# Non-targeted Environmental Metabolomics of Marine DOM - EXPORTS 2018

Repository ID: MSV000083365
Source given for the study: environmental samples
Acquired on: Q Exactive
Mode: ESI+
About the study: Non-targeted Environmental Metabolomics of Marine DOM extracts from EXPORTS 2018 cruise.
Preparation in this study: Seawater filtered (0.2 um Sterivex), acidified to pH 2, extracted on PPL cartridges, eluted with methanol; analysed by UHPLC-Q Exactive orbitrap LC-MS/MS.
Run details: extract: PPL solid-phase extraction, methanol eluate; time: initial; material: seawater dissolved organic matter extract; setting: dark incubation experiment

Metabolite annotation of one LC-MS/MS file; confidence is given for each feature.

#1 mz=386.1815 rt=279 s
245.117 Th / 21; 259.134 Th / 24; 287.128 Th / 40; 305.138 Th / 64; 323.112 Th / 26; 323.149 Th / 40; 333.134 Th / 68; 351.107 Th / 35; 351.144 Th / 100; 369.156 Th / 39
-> Likely formula C18H24O8 ([M+NH4]+, ion C18H28NO8+). Confidence 0.97.

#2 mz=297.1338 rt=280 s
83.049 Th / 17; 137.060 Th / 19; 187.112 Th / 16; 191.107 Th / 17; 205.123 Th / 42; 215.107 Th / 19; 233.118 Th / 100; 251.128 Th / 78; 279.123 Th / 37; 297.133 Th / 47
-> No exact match. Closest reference: a known compound, CC(C(=O)O)=C1CCC2(C)CCC(=O)C(C)C2C1=O ([M+H]+ 265.1434), shifted by +31.9898 (+O2). 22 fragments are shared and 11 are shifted. Likely C15H20O6, observed as [M+H]+. The scaffold is a hypothesis.

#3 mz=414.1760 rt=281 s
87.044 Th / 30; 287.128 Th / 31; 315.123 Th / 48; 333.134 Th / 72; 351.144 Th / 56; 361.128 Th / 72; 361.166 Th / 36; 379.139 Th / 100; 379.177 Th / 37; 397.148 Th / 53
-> Likely formula C19H24O9 ([M+NH4]+, ion C19H28NO9+). Confidence 0.96.

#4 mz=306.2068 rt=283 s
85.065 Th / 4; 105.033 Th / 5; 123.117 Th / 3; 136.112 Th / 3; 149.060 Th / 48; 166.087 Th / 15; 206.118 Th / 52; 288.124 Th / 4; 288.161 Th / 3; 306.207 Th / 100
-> Composition C18H28NO3+; not identified further. Likely class: Benzene and substituted derivatives. Confidence 1.00.

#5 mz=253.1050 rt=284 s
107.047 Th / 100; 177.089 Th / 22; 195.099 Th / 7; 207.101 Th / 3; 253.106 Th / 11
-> Likely formula C11H18O5 ([M+Na]+, ion C11H18NaO5+). Another ion of the same compound would help confirm this. Confidence 0.92.

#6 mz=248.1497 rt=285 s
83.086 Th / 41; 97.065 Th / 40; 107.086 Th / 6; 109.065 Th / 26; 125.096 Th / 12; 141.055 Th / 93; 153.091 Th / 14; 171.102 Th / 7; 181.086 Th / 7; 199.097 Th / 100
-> Likely formula C11H18O5 ([M+NH4]+, ion C11H22NO5+). Confidence 0.99.

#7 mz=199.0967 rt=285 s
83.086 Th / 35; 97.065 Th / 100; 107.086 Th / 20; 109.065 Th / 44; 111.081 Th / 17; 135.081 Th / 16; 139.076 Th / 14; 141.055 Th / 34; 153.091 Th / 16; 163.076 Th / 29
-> Composition C10H15O4+; not identified further. Confidence 1.00.

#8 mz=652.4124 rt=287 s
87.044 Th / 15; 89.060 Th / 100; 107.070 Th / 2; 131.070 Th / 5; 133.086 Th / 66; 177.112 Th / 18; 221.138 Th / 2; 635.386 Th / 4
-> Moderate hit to HO-PEG14-OH, OCCOCCOCCOCCOCCOCCOCCOCCOCCOCCOCCOCCOCCOCCO; C28H58O15 as [M+NH4]+. The formula is firmer than the structure.

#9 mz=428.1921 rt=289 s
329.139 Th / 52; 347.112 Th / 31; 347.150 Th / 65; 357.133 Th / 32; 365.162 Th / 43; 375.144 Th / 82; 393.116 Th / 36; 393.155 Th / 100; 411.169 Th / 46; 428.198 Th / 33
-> Composition C20H30NO9+; not identified further. Confidence 1.00.

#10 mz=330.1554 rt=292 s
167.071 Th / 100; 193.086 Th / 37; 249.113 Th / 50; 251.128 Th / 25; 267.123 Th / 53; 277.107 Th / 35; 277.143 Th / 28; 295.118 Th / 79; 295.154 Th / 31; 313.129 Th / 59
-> Likely formula C15H20O7 ([M+NH4]+, ion C15H24NO7+). Confidence 0.98.

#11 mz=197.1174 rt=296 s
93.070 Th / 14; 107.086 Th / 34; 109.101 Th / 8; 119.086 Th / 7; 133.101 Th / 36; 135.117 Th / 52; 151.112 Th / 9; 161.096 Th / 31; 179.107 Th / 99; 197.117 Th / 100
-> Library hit: Loliolide; C11H16O3; [M+H]+; CC1(C)CC(O)CC2(C)OC(=O)C=C12. Belongs to Organoheterocyclic compounds / Benzofurans.

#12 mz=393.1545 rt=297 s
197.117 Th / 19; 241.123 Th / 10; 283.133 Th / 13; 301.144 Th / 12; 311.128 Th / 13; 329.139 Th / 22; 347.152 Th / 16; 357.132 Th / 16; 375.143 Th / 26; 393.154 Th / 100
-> Likely formula C20H24O8 ([M+H]+, ion C20H25O8+). Confidence 0.84.
